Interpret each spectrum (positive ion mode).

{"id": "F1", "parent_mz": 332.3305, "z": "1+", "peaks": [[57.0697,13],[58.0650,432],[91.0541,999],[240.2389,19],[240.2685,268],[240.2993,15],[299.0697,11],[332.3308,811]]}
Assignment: Composition C23H42N+; not identified further. Likely class: Benzene and substituted derivatives. (p = 1.00). tR 401 s. CE 50.
Annotated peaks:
- 58.0650 C3H8N+
- 91.0541 C7H7+
- 240.2685 C16H34N+ (loss of C7H8)
- 332.3308 precursor

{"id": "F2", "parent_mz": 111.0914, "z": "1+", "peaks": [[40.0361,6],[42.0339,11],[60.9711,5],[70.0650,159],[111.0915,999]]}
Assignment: Composition C6H11N2+; not identified further. (p = 0.99). tR 407 s. CE 50.
Annotated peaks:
- 42.0339 C2H4N+ (loss of C4H7N)
- 70.0650 C4H8N+ (loss of C2H3N)
- 111.0915 precursor

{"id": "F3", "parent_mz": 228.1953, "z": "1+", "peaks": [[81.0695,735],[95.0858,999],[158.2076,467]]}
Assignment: Composition C13H26NO2+; not identified further. (p = 0.98). tR 397 s. CE 50.
Annotated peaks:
- 81.0695 C6H9+
- 95.0858 C7H11+

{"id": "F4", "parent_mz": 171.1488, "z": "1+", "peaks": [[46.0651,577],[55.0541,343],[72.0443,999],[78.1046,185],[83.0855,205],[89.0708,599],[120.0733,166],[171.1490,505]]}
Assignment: Best structure, with high confidence: 3-Cyclohexyl-1,1-dimethylurea, CN(C)C(=O)NC1CCCCC1 (C9H18N2O, [M+H]+). Likely class: Organic carbonic acids and derivatives. (p = 0.92). tR 400 s. CE 50.
Candidates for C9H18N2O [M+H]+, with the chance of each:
- 3-Cyclohexyl-1,1-dimethylurea, CN(C)C(=O)NC1CCCCC1: 92%
- something else: 8%
Annotated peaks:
- 46.0651 C2H8N+
- 55.0541 C4H7+
- 72.0443 C3H6NO+ (loss of C6H13N)
- 83.0855 C6H11+ from *C1CCCCC1
- 89.0708 C3H9N2O+ (loss of C6H10)
- 171.1490 precursor

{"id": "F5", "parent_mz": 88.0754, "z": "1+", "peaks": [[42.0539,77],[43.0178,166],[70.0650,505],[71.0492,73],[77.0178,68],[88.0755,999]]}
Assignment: Likely formula C4H9NO ([M+H]+, ion C4H10NO+). (p = 0.94). tR 398 s. CE 50.
Candidates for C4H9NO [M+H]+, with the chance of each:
- 3-aminobutan-2-one, CC(=O)C(C)N: 23%
- 4-iminobutan-2-ol, CC(O)CC=N: 3%
- something else: 74%
Annotated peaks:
- 43.0178 C2H3O+ (loss of C2H7N)
- 70.0650 C4H8N+ (loss of H2O)
- 71.0492 C4H7O+ (loss of NH3)
- 88.0755 precursor

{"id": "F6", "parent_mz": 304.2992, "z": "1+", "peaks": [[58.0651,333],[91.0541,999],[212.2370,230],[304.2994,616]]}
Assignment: [M]+ of C21H38N: Benzododecinium, CCCCCCCCCCCC[N+](C)(C)Cc1ccccc1, or an isomer much like it. Likely class: Benzene and substituted derivatives. (p = 0.97). tR 406 s. CE 50.
Candidates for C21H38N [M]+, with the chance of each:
- Benzododecinium, CCCCCCCCCCCC[N+](C)(C)Cc1ccccc1: 97%
- something else: 3%
Annotated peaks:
- 58.0651 C3H8N+
- 91.0541 C7H7+
- 212.2370 C14H30N+ (loss of C7H8)
- 304.2994 precursor

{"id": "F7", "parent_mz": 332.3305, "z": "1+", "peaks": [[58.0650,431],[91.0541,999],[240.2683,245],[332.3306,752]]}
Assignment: [M]+ of C23H42N: Benzyl-dimethyl-tetradecylammonium, CCCCCCCCCCCCCC[N+](C)(C)Cc1ccccc1, or an isomer much like it. Likely class: Benzene and substituted derivatives. (p = 0.97). tR 406 s. CE 50.
Candidates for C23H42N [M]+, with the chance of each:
- Benzyl-dimethyl-tetradecylammonium, CCCCCCCCCCCCCC[N+](C)(C)Cc1ccccc1: 97%
- something else: 3%
Annotated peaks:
- 58.0650 C3H8N+
- 91.0541 C7H7+
- 240.2683 C16H34N+ (loss of C7H8)
- 332.3306 precursor

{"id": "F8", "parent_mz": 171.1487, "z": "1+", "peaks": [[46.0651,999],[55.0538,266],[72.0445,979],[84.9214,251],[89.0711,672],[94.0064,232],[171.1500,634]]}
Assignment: Best structure, with high confidence: 3-Cyclohexyl-1,1-dimethylurea, CN(C)C(=O)NC1CCCCC1 (C9H18N2O, [M+H]+). Likely class: Organic carbonic acids and derivatives. (p = 0.90). tR 396 s. CE 50.
Candidates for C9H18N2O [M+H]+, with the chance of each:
- 3-Cyclohexyl-1,1-dimethylurea, CN(C)C(=O)NC1CCCCC1: 90%
- something else: 10%
Annotated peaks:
- 46.0651 C2H8N+
- 55.0538 C4H7+
- 72.0445 C3H6NO+ (loss of C6H13N)
- 89.0711 C3H9N2O+ (loss of C6H10)
- 171.1500 precursor

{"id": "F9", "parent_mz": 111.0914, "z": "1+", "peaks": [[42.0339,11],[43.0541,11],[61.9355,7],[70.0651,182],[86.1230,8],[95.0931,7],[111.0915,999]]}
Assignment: Composition C6H11N2+; not identified further. (p = 0.97). tR 397 s. CE 50.
Annotated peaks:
- 42.0339 C2H4N+ (loss of C4H7N)
- 43.0541 C3H7+ (loss of C3H4N2)
- 70.0651 C4H8N+ (loss of C2H3N)
- 111.0915 precursor

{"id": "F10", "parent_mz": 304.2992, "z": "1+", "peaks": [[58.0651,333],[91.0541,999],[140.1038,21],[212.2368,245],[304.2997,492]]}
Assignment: [M]+ of C21H38N: Benzododecinium, CCCCCCCCCCCC[N+](C)(C)Cc1ccccc1, or an isomer much like it. Likely class: Benzene and substituted derivatives. (p = 0.97). tR 401 s. CE 50.
Candidates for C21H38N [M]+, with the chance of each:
- Benzododecinium, CCCCCCCCCCCC[N+](C)(C)Cc1ccccc1: 97%
- something else: 3%
Annotated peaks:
- 58.0651 C3H8N+
- 91.0541 C7H7+
- 212.2368 C14H30N+ (loss of C7H8)
- 304.2997 precursor

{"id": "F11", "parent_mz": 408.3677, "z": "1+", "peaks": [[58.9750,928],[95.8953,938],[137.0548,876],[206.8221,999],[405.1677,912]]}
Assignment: Unassigned. tR 394 s. CE 50.

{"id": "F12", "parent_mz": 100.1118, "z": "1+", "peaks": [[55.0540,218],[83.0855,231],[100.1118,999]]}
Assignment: Composition C6H14N+; not identified further. (p = 1.00). tR 409 s. CE 50.
Annotated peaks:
- 55.0540 C4H7+ (loss of C2H7N)
- 83.0855 C6H11+ (loss of NH3)
- 100.1118 precursor

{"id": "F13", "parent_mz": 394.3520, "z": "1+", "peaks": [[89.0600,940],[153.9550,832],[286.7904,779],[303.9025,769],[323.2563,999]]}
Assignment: Not annotated. tR 409 s. CE 50.

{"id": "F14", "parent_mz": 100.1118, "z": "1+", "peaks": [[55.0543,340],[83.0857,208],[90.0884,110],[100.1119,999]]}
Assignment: Composition C6H14N+; not identified further. (p = 0.99). tR 395 s. CE 50.
Annotated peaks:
- 55.0543 C4H7+ (loss of C2H7N)
- 83.0857 C6H11+ (loss of NH3)
- 100.1119 precursor

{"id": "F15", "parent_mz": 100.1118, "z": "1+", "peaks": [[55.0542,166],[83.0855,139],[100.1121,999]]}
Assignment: Composition C6H14N+; not identified further. (p = 1.00). tR 404 s. CE 50.
Annotated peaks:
- 55.0542 C4H7+ (loss of C2H7N)
- 83.0855 C6H11+ (loss of NH3)
- 100.1121 precursor

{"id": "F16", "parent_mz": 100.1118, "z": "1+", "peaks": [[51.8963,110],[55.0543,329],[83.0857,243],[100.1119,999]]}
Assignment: Composition C6H14N+; not identified further. (p = 1.00). tR 399 s. CE 50.
Annotated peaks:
- 55.0543 C4H7+ (loss of C2H7N)
- 83.0857 C6H11+ (loss of NH3)
- 100.1119 precursor

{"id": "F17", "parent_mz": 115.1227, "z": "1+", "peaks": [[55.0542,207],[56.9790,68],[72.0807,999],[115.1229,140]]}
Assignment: Composition C6H15N2+; not identified further. (p = 1.00). tR 406 s. CE 50.
Annotated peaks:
- 55.0542 C4H7+ (loss of C2H8N2)
- 72.0807 C4H10N+ (loss of C2H5N)
- 115.1229 precursor

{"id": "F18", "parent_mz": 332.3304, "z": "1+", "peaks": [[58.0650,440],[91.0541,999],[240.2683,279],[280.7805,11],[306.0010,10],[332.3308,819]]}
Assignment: Composition C23H42N+; not identified further. Likely class: Benzene and substituted derivatives. (p = 1.00). tR 397 s. CE 50.
Annotated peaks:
- 58.0650 C3H8N+
- 91.0541 C7H7+
- 240.2683 C16H34N+ (loss of C7H8)
- 332.3308 precursor

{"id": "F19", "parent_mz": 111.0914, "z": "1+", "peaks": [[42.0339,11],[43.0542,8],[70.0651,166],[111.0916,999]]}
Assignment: Composition C6H11N2+; not identified further. (p = 0.99). tR 393 s. CE 50.
Annotated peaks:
- 42.0339 C2H4N+ (loss of C4H7N)
- 43.0542 C3H7+ (loss of C3H4N2)
- 70.0651 C4H8N+ (loss of C2H3N)
- 111.0916 precursor

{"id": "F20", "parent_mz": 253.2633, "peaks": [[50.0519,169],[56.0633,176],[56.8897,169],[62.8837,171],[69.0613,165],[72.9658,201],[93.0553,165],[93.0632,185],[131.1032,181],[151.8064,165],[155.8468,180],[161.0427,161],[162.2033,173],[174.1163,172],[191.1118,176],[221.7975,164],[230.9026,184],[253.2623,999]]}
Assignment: No annotation. tR 390 s. CE 50.

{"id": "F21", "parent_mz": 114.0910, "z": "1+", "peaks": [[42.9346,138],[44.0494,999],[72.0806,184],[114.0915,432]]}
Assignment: Composition C6H12NO+; not identified further. (p = 0.91). tR 400 s. CE 50.
Annotated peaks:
- 44.0494 C2H6N+ (loss of C4H6O)
- 72.0806 C4H10N+ (loss of C2H2O)
- 114.0915 precursor

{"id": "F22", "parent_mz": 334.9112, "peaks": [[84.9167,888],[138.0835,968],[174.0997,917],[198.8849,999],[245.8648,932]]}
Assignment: Unknown. tR 391 s. CE 50.

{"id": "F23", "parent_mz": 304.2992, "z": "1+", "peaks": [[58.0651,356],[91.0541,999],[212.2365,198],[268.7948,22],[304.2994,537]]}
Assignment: [M]+ of C21H38N: Benzododecinium, CCCCCCCCCCCC[N+](C)(C)Cc1ccccc1, or an isomer much like it. Likely class: Benzene and substituted derivatives. (p = 0.97). tR 392 s. CE 50.
Candidates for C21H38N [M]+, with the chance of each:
- Benzododecinium, CCCCCCCCCCCC[N+](C)(C)Cc1ccccc1: 97%
- something else: 3%
Annotated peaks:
- 58.0651 C3H8N+
- 91.0541 C7H7+
- 212.2365 C14H30N+ (loss of C7H8)
- 304.2994 precursor

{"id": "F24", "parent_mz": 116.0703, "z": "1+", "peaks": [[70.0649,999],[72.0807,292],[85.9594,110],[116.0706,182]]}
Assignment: Composition C5H10NO2+; not identified further. Likely class: Carboxylic acids and derivatives. (p = 1.00). tR 397 s. CE 50.
Candidates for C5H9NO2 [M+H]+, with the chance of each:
- Proline, O=C(O)C1CCCN1: 26%
- 3-amino-4,4-dimethyloxetan-2-one, CC1(C)OC(=O)C1N: 3%
- Allylglycine, C=CCC(N)C(=O)O: 3%
- something else: 68%
Annotated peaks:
- 70.0649 C4H8N+ (loss of CH2O2)
- 72.0807 C4H10N+ (loss of CO2)
- 116.0706 precursor

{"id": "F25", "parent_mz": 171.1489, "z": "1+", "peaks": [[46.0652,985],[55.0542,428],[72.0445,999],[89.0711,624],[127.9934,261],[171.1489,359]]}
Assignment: Likely formula C9H18N2O ([M+H]+, ion C9H19N2O+). Likely class: Organic carbonic acids and derivatives. (p = 0.99). tR 405 s. CE 50.
Candidates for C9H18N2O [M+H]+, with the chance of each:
- 3-Cyclohexyl-1,1-dimethylurea, CN(C)C(=O)NC1CCCCC1: 31%
- something else: 69%
Annotated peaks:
- 46.0652 C2H8N+
- 55.0542 C4H7+
- 72.0445 C3H6NO+ (loss of C6H13N)
- 89.0711 C3H9N2O+ (loss of C6H10)
- 171.1489 precursor

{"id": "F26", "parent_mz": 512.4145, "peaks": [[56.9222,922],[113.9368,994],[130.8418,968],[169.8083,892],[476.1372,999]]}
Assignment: Not annotated. tR 406 s. CE 50.

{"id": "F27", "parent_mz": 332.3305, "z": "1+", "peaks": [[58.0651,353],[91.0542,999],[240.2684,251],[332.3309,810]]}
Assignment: [M]+ of C23H42N: Benzyl-dimethyl-tetradecylammonium, CCCCCCCCCCCCCC[N+](C)(C)Cc1ccccc1, or an isomer much like it. Likely class: Benzene and substituted derivatives. (p = 0.97). tR 392 s. CE 50.
Candidates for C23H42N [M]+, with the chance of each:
- Benzyl-dimethyl-tetradecylammonium, CCCCCCCCCCCCCC[N+](C)(C)Cc1ccccc1: 97%
- something else: 3%
Annotated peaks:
- 58.0651 C3H8N+
- 91.0542 C7H7+
- 240.2684 C16H34N+ (loss of C7H8)
- 332.3309 precursor

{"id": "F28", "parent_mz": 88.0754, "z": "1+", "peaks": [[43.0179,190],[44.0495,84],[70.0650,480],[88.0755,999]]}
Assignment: Likely formula C4H9NO ([M+H]+, ion C4H10NO+). (p = 0.92). tR 408 s. CE 50.
Candidates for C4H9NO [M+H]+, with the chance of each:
- Dimethylacetamide, CC(=O)N(C)C: 18%
- 3-aminobutan-2-one, CC(=O)C(C)N: 5%
- something else: 77%
Annotated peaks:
- 43.0179 C2H3O+ (loss of C2H7N)
- 44.0495 C2H6N+ (loss of C2H4O)
- 70.0650 C4H8N+ (loss of H2O)
- 88.0755 precursor

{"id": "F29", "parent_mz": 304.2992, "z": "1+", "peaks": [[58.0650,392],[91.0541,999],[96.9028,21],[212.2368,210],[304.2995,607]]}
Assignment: [M]+ of C21H38N: Benzododecinium, CCCCCCCCCCCC[N+](C)(C)Cc1ccccc1, or an isomer much like it. Likely class: Benzene and substituted derivatives. (p = 0.97). tR 397 s. CE 50.
Candidates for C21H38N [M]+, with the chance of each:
- Benzododecinium, CCCCCCCCCCCC[N+](C)(C)Cc1ccccc1: 97%
- something else: 3%
Annotated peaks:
- 58.0650 C3H8N+
- 91.0541 C7H7+
- 212.2368 C14H30N+ (loss of C7H8)
- 304.2995 precursor

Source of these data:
Instrument: Thermo Orbitrap Exploris 240
Sample: run type: blank
Dataset: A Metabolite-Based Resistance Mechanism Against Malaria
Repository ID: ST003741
